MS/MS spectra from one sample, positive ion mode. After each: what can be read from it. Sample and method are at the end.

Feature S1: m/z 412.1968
99.0441:12% = C5H7O2+
117.0547:48% = C5H9O3+
155.1068:100% = C9H15O2+
171.1170:9% = C13H15+
187.1122:8% = C13H15O+
211.1124:10% = C15H15O+
213.1278:8% = C15H17O+ (C5H13NO7 lost)
229.1229:12% = C15H17O2+ (C5H13NO6 lost)
243.1385:12% = C16H19O2+ (C4H11NO6 lost)
253.1229:9% = C17H17O2+ (C3H13NO6 lost)
255.1382:8% = C17H19O2+ (C3H11NO6 lost)
257.1177:10%
257.1539:10% = C17H21O2+ (C3H9NO6 lost)
271.1332:14% = C17H19O3+ (C3H11NO5 lost)
275.1281:8% = C16H19O4+ (C4H11NO4 lost)
285.1489:15% = C18H21O3+ (C2H9NO5 lost)
289.1440:13% = C17H21O4+ (C3H9NO4 lost)
299.1282:19% = C18H19O4+ (C2H11NO4 lost)
299.1648:10% = C19H23O3+ (CH7NO5 lost)
303.1595:13% = C18H23O4+ (C2H7NO4 lost)
313.1438:11% = C19H21O4+ (CH9NO4 lost)
313.1806:11%
317.1387:24% = C18H21O5+ (C2H9NO3 lost)
317.1754:9% = C19H25O4+ (CH5NO4 lost)
331.1541:28% = C19H23O5+ (CH7NO3 lost)
331.1913:11%
335.1491:15% = C18H23O6+ (C2H7NO2 lost)
345.1335:19% = C19H21O6+ (CH9NO2 lost)
345.1707:10%
349.1651:23% = C19H25O6+ (CH5NO2 lost)
359.1489:23% = C20H23O6+ (2 H2O + NH3 lost)
359.1866:18%
363.1445:23% = C19H23O7+ (CH7NO lost)
377.1596:56% = C20H25O7+ (H2O + NH3 lost)
377.1980:17%
395.1703:31% = C20H27O8+ (NH3 lost)
Assignment: C20H30NO8+; most likely C20H26O8 as [M+NH4]+. No structure assigned. Estimated probability 0.99. RT 398 s.

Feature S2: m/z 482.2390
83.0494:19% = C5H7O+
104.1072:100%
107.0856:23% = C8H11+
109.0651:25% = C7H9O+
119.0856:19% = C9H11+
121.1013:20% = C9H13+
123.0806:19% = C8H11O+
132.1019:20%
133.1012:21% = C10H13+
157.1013:21% = C12H13+
161.0967:19% = C11H13O+
177.0909:19% = C11H13O2+
229.1232:20% = C15H17O2+
309.1483:22%
323.1641:22% = C21H23O3+ (C3H13NO6 lost)
341.1756:24% = C21H25O4+ (C3H11NO5 lost)
355.1573:22%
355.1919:20%
369.1704:37% = C22H25O5+ (C2H11NO4 lost)
373.1654:20% = C21H25O6+ (C3H11NO3 lost)
383.1859:28% = C23H27O5+ (CH9NO4 lost)
387.1358:19%
387.1829:34%
397.1671:26%
401.1580:23%
401.2014:47%
411.1789:22%
415.1823:21%
419.1592:22%
419.2086:21%
429.1926:55% = C24H29O7+ (2 H2O + NH3 lost)
433.1367:23%
433.1891:19%
447.1572:29%
447.2085:70%
465.2218:33%
Assignment: The ion is C24H36NO9+. Estimated probability 0.99. RT 397 s.

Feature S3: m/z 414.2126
119.0857:17% = C9H11+
145.1013:17% = C11H13+
161.0965:17% = C11H13O+
173.0962:18% = C12H13O+
217.1227:18% = C14H17O2+ (C6H15NO6 lost)
227.1076:18% = C15H15O2+ (C5H17NO6 lost)
231.1377:19% = C15H19O2+ (C5H13NO6 lost)
241.1229:24%
245.1171:22%
245.1542:17% = C16H21O2+ (C4H11NO6 lost)
255.1387:28% = C17H19O2+ (C3H13NO6 lost)
259.1329:28%
273.1487:36% = C17H21O3+ (C3H11NO5 lost)
283.1327:26% = C18H19O3+ (C2H13NO5 lost)
287.1277:26% = C17H19O4+ (C3H13NO4 lost)
287.1639:28% = C18H23O3+ (C2H9NO5 lost)
291.1588:18% = C17H23O4+ (C3H9NO4 lost)
301.1437:54% = C18H21O4+ (C2H11NO4 lost)
305.1387:23% = C17H21O5+ (C3H11NO3 lost)
305.1752:19% = C18H25O4+ (C2H7NO4 lost)
315.1593:40% = C19H23O4+ (CH9NO4 lost)
319.1175:22% = C17H19O6+ (C3H13NO2 lost)
319.1543:52% = C18H23O5+ (C2H9NO3 lost)
329.1385:27% = C19H21O5+ (CH11NO3 lost)
333.1329:20% = C18H21O6+ (C2H11NO2 lost)
333.1696:60% = C19H25O5+ (CH7NO3 lost)
337.1651:24% = C18H25O6+ (C2H7NO2 lost)
343.1537:25% = C20H23O5+ (H9NO3 lost)
347.1490:52% = C19H23O6+ (CH9NO2 lost)
351.1430:23%
351.1808:44% = C19H27O6+ (CH5NO2 lost)
361.1646:61% = C20H25O6+ (2 H2O + NH3 lost)
365.1601:48% = C19H25O7+ (CH7NO lost)
379.1369:23%
379.1752:100% = C20H27O7+ (H2O + NH3 lost)
397.1901:47%
Assignment: C20H32NO8+; most likely C20H28O8 as [M+NH4]+. No structure assigned. Estimated probability 0.98. RT 397 s.

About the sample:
Source given for the study: Ocean Environmental Samples
Mass spectrometer: Q Exactive
Sample: method: Q Exactive
Project: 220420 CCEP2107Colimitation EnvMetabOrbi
Tags: Ocean
